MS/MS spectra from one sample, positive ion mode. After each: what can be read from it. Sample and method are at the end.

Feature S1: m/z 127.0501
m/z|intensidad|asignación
127.0501|100|precursor
111.0270|1|
110.0236|31|C5H4NO2+ (loss of NH3)
109.0396|7|C5H5N2O+ (loss of H2O)
85.0478|1|
84.9599|1|
84.0444|10|C4H6NO+ (loss of HNCO)
82.0289|2|C4H4NO+ (loss of CH3NO)
70.0655|1|
56.0499|2|C3H6N+ (loss of C2HNO2)
54.0343|1|C3H4N+ (loss of C2H3NO2)
ID: Level 2: Thymine | C5H6N2O2 | [M+H]+ | Oc1nc(O)ncc1C. Retention time: 27 s.

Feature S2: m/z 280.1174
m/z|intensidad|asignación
280.1178|37|precursor
262.1071|70|C14H16NO4+ (loss of H2O)
234.1123|100|C13H16NO3+ (loss of CH2O2)
221.0178|28|
216.1026|23|C13H14NO2+ (loss of CH2O2 + H2O)
198.0917|27|C13H12NO+ (loss of CH6O4)
176.0705|29|C10H10NO2+
132.0805|25|C9H10N+
131.0577|47|
130.0654|20|C9H8N+
120.0806|69|C8H10N+
104.1070|21|
91.0542|27|C7H7+
84.0808|54|C5H10N+
ID: Ion formula C14H18NO5+; adduct and structure open. Retention time: 31 s.

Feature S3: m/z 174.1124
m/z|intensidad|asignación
174.1123|29|precursor
157.1056|7|
156.1019|100|C8H14NO2+ (loss of H2O)
146.0602|3|
138.0910|2|
128.1066|9|C7H14NO+ (loss of CH2O2)
116.0713|3|
112.0757|29|C6H10NO+ (loss of C2H6O2)
100.0757|9|C5H10NO+ (loss of C3H6O2)
87.0553|4|
86.0965|4|
84.0808|15|C5H10N+ (loss of C3H6O3)
72.0811|2|
70.0653|12|C4H8N+
ID: C8H16NO3+; most likely C8H15NO3 as [M+H]+. No structure assigned. Retention time: 31 s.

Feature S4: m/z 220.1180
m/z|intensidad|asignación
220.1180|28|precursor
202.1073|28|C9H16NO4+ (loss of H2O)
184.0969|20|C9H14NO3+ (loss of 2 H2O)
142.0862|7|C7H12NO2+ (loss of C2H6O3)
132.1019|5|
124.0757|13|C7H10NO+ (loss of C2H8O4)
116.0341|14|C4H6NO3+
103.0754|8|C5H11O2+
98.0237|8|C4H4NO2+
90.0549|100|C3H8NO2+
86.0967|5|C5H12N+
85.0649|8|C5H9O+
72.0445|10|C3H6NO+
60.0449|5|
ID: [M+H]+, C9H17NO5, CC(C)(CO)C(O)C(O)=NCCC(=O)O, pantothenic acid [level 2]. Retention time: 31 s.

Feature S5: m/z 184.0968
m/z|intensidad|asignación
184.0963|82|precursor
173.1039|4|
166.0859|15|C9H12NO2+ (loss of H2O)
166.0499|22|
151.0956|3|
148.0393|5|
142.0861|18|C7H12NO2+ (loss of C2H2O)
138.0913|4|C8H12NO+ (loss of CH2O2)
138.0548|4|C7H8NO2+ (loss of C2H6O)
124.0755|100|C7H10NO+ (loss of C2H4O2)
114.0919|3|
95.0492|23|C6H7O+ (loss of C3H7NO2)
86.0964|14|C5H12N+ (loss of C4H2O3)
75.0174|3|
ID: Ion formula C9H14NO3+; adduct and structure open. Retention time: 33 s.

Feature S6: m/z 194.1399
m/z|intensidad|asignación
194.1397|21|precursor
177.1133|3|
136.0951|4|
135.0915|100|C8H11N2+ (loss of CH5N3)
135.0438|29|
58.0655|9|C3H8N+
ID: C9H16N5+; most likely C9H15N5 as [M+H]+. No structure assigned. Retention time: 34 s.

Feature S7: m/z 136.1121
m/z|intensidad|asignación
136.1120|100|precursor
121.0883|3|C8H11N+•
119.0490|7|
117.9585|1|
94.9595|1|
91.0542|14|C7H7+ (loss of C2H7N)
86.1111|1|
76.9330|2|
72.0613|1|
67.0547|1|C5H7+ (loss of C4H7N)
60.9925|1|
55.9348|2|
ID: Ion formula C9H14N+; adduct and structure open. Retention time: 38 s.

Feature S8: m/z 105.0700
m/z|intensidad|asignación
105.0699|100|precursor
103.0542|19|
97.0077|4|
95.0491|4|
79.0544|26|C6H7+ (loss of C2H2)
77.0387|1|
60.0813|1|
58.0655|1|
53.0391|7|C4H5+ (loss of C4H4)
51.0235|1|
ID: Ion formula C8H9+; adduct and structure open. Retention time: 39 s.

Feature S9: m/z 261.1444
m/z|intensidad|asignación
200.9193|7|
132.1019|56|C6H14NO2+
130.0496|10|C5H8NO3+
86.0965|100|C5H12N+
84.0445|28|C4H6NO+
ID: C11H21N2O5+; most likely C11H20N2O5 as [M+H]+. No structure assigned. Class: Carboxylic acids and derivatives. Retention time: 59 s.
Structure candidates for C11H20N2O5 [M+H]+, most likely first: gamma-Glutamylleucine, CC(C)CC(NC(=O)CCC(N)C(=O)O)C(=O)O: 19%; gamma-Glu-Ile, CCC(C)C(NC(=O)CCC(N)C(=O)O)C(=O)O: 11%; Glu-Leu, CC(C)CC(NC(=O)C(N)CCC(=O)O)C(=O)O: 9%; something else: 61%

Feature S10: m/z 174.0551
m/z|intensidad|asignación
174.0549|49|precursor
151.9378|7|
146.0600|100|C9H8NO+ (loss of CO)
89.0343|3|
ID: C10H8NO2+; most likely C10H7NO2 as [M+H]+. No structure assigned. Retention time: 69 s.
Structure candidates for C10H7NO2 [M+H]+, most likely first: 2-quinolinecarboxylic acid, O=C(O)c1ccc2ccccc2n1: 11%; 6H-1-benzazepine-7,8-dione, O=C1C=C2N=CC=CC=C2CC1=O: 3%; isoquinolin-3-yl formate, O=COc1cc2ccccc2cn1: 3%; something else: 83%

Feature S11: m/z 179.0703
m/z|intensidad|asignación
179.0703|100|precursor
161.0596|11|C10H9O2+ (loss of H2O)
155.9744|3|
151.0751|9|C9H11O2+ (loss of CO)
137.0598|2|C8H9O2+ (loss of C2H2O)
133.0645|1|C9H9O+ (loss of CH2O2)
123.0439|32|C7H7O2+ (loss of C3H4O)
119.0491|4|C8H7O+ (loss of C2H4O2)
115.0537|1|
91.0542|3|C7H7+ (loss of C3H4O3)
58.0656|1|
56.9653|1|
ID: C10H11O3+; most likely C10H10O3 as [M+H]+. No structure assigned. Retention time: 130 s.
Structure candidates for C10H10O3 [M+H]+, most likely first: 5,6-dihydroxy-2-methyl-2,3-dihydroinden-1-one, CC1Cc2cc(O)c(O)cc2C1=O: 18%; 3-(3,4-dihydroxyphenyl)-2-methylprop-2-enal, CC(C=O)=Cc1ccc(O)c(O)c1: 4%; 6,7-dihydroxy-3,4-dihydro-2H-naphthalen-1-one, O=C1CCCc2cc(O)c(O)cc21: 3%; something else: 75%

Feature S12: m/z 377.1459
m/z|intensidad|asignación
377.1450|83|precursor
244.0901|5|
243.0874|100|C12H11N4O2+
216.0783|5|
190.9880|4|
172.0872|8|C10H10N3+
164.1036|4|
99.0440|7|C5H7O2+
94.8574|4|
69.0338|18|C4H5O+
58.0430|3|
57.0338|5|C3H5O+
ID: Neutral formula C17H20N4O6 ([M+H]+); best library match Riboflavin, SMILES Cc1cc2nc3c(=O)[nH]c(=O)nc-3n(CC(O)C(O)C(O)CO)c2cc1C. Retention time: 148 s.

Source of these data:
Organism: Rattus
MS platform: Q Exactive
Preparation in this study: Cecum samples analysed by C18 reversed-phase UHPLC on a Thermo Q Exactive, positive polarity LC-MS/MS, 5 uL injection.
Material: cecum
Method: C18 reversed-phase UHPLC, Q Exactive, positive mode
Dataset: SEED - Rat Cecum
